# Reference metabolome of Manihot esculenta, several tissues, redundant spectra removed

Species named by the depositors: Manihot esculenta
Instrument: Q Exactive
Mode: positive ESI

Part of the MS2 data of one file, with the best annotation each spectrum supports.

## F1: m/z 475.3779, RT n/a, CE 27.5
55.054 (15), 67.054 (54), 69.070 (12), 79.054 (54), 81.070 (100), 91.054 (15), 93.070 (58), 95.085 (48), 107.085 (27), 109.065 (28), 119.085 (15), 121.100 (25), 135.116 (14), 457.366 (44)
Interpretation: Best ion formula, uncertain: C30H51O4+. (p = 0.84)

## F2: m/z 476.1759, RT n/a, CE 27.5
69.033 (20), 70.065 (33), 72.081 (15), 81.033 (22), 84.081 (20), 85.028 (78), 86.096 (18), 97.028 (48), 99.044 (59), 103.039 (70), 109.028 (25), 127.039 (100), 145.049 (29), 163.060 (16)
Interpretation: Fragment formulas: 145.049 C6H9O4+, 127.039 C6H7O3+, 103.039 C4H7O3+, 99.044 C5H7O2+, 97.028 C5H5O2+, 85.028 C4H5O2+. Composition C20H30NO12+; not identified further. (p = 0.99)

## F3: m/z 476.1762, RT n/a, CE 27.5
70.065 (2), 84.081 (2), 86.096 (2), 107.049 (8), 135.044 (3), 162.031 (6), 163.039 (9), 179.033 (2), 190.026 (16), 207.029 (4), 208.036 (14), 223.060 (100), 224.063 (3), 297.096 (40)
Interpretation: Best ion formula, uncertain: C20H30NO12+. (p = 0.61)

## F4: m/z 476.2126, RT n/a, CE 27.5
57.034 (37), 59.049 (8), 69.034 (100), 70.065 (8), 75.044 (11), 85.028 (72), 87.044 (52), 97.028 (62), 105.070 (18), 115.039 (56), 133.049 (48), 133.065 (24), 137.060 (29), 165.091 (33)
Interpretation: Assigned ions: 115.039 C5H7O3+, 97.028 C5H5O2+, 85.028 C4H5O2+, 69.034 C4H5O+. Composition C21H34NO11+; not identified further. (p = 1.00)

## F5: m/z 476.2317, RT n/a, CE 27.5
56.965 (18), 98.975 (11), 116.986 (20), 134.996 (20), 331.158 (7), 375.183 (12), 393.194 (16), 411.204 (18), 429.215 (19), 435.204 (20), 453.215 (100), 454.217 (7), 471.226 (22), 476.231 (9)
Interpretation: No annotation.
